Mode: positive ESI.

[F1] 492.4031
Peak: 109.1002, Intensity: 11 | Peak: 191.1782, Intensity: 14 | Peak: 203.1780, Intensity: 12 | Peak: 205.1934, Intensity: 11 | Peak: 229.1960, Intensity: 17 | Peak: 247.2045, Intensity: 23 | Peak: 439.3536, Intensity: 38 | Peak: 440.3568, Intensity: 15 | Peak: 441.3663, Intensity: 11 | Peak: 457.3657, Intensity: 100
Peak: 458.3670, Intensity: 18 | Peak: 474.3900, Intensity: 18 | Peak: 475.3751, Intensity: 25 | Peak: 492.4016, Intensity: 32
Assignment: Tentative composition C30H54NO4+. (p = 0.81). tR 9.3 min.
Assigned peaks: 109.1002: C8H13+; 205.1934: C15H25+; 229.1960: C17H25+; 247.2045: C17H27O+; 439.3536: C30H47O2+ (loss of 2 H2O + NH3); 457.3657: C30H49O3+ (loss of H2O + NH3); 474.3900: C30H52NO3+ (loss of H2O); 475.3751: C30H51O4+ (loss of NH3); 492.4016: C30H54NO4+ (precursor)

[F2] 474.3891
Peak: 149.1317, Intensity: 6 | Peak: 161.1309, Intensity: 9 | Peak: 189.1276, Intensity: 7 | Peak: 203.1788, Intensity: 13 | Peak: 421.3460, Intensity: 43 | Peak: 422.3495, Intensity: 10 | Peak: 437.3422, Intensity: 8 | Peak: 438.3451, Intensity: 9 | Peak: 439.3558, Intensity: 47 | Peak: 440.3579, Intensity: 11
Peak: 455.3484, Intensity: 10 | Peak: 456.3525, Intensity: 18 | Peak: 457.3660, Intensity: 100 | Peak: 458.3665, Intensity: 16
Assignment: Likely formula C30H48O3 ([M+NH4]+, ion C30H52NO3+). (p = 0.94). tR 9.9 min.
Assigned peaks: 189.1276: C13H17O+; 421.3460: C30H45O+ (loss of 2 H2O + NH3); 439.3558: C30H47O2+ (loss of H2O + NH3); 457.3660: C30H49O3+ (loss of NH3)

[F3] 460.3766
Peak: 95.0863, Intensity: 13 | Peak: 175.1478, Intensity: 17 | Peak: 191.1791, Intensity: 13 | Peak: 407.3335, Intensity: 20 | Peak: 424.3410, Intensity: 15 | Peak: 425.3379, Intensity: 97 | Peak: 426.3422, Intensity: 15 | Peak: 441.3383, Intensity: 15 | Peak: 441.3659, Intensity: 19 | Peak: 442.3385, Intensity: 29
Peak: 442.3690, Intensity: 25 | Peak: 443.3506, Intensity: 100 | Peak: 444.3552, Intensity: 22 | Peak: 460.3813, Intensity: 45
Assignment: Composition C29H50NO3+; not identified further. (p = 1.00). tR 10.3 min.
Assigned peaks: 95.0863: C7H11+; 175.1478: C13H19+; 407.3335: C29H43O+ (loss of 2 H2O + NH3); 425.3379: C29H45O2+ (loss of H2O + NH3); 442.3690: C29H48NO2+ (loss of H2O); 443.3506: C29H47O3+ (loss of NH3); 460.3813: C29H50NO3+ (precursor)

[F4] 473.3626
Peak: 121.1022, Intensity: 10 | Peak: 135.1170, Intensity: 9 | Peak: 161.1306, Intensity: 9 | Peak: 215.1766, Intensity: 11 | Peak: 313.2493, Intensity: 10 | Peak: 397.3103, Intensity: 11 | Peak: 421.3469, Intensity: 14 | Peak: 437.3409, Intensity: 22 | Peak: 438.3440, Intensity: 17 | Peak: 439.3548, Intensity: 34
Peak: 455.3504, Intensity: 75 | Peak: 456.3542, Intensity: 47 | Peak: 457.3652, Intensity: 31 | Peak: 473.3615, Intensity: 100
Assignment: Composition C30H49O4+; not identified further. This ion alone may not settle the call. (p = 0.97). tR 10.3 min.
Assigned peaks: 215.1766: C16H23+; 313.2493: C22H33O+ (loss of C8H16O3); 397.3103: C27H41O2+ (loss of C3H8O2); 437.3409: C30H45O2+ (loss of 2 H2O); 455.3504: C30H47O3+ (loss of H2O); 473.3615: C30H49O4+ (precursor)

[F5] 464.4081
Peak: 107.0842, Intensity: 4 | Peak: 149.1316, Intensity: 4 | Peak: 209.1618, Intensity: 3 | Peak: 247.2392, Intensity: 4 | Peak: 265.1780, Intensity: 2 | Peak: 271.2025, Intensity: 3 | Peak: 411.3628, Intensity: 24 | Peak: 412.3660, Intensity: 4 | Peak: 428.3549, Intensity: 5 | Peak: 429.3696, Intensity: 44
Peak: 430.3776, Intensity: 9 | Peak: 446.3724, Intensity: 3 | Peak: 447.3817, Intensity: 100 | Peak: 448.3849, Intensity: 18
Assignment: Composition C29H54NO3+; not identified further. (p = 1.00). tR 10.4 min.
Assigned peaks: 411.3628: C29H47O+ (loss of 2 H2O + NH3); 429.3696: C29H49O2+ (loss of H2O + NH3); 447.3817: C29H51O3+ (loss of NH3)

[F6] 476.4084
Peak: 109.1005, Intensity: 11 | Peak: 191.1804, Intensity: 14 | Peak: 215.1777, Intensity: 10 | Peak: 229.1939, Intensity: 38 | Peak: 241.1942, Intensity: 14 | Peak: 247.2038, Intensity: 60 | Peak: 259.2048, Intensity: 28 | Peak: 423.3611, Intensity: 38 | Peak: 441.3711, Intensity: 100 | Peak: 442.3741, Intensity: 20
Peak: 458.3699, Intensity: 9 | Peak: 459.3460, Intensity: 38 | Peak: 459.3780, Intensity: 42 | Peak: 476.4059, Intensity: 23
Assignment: Likely formula C30H50O3 ([M+NH4]+, ion C30H54NO3+). (p = 0.97). tR 10.6 min.
Assigned peaks: 109.1005: C8H13+; 215.1777: C16H23+; 229.1939: C17H25+; 241.1942: C18H25+; 247.2038: C17H27O+; 259.2048: C18H27O+; 423.3611: C30H47O+ (loss of 2 H2O + NH3); 441.3711: C30H49O2+ (loss of H2O + NH3); 459.3780: C30H51O3+ (loss of NH3); 476.4059: C30H54NO3+ (precursor)

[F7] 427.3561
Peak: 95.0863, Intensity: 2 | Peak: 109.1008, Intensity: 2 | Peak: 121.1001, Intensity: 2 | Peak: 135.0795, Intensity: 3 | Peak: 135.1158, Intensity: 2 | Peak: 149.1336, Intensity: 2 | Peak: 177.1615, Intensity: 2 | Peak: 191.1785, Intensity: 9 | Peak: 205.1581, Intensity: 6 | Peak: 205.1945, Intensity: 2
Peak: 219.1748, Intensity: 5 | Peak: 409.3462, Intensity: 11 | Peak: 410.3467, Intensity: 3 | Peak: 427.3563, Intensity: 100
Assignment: Likely formula C29H46O2 ([M+H]+, ion C29H47O2+). Likely class: Prenol lipids. (p = 0.96). tR 10.7 min.
Assigned peaks: 95.0863: C7H11+; 109.1008: C8H13+; 135.0795: C9H11O+; 205.1581: C14H21O+; 205.1945: C15H25+; 219.1748: C15H23O+; 409.3462: C29H45O+ (loss of H2O); 427.3563: C29H47O2+ (precursor)

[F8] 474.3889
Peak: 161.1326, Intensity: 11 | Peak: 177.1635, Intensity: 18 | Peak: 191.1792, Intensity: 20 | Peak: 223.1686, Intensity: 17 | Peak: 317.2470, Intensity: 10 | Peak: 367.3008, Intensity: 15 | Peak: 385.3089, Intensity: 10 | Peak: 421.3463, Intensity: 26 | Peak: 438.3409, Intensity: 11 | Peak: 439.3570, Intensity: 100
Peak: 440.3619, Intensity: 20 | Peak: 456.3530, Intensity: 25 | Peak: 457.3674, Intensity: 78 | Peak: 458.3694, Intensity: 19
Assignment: Likely formula C30H48O3 ([M+NH4]+, ion C30H52NO3+). (p = 0.95). tR 10.7 min.
Assigned peaks: 223.1686: C14H23O2+; 317.2470: C21H33O2+ (loss of C9H19NO); 385.3089: C26H41O2+ (loss of C4H11NO); 421.3463: C30H45O+ (loss of 2 H2O + NH3); 439.3570: C30H47O2+ (loss of H2O + NH3); 457.3674: C30H49O3+ (loss of NH3)

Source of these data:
Organism or sample type: Euphorbia fiherenensis
MS platform: Maxis II q-TOF
Preparation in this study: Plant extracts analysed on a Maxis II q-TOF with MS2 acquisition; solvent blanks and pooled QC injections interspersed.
Project: Various plant parts
Accession: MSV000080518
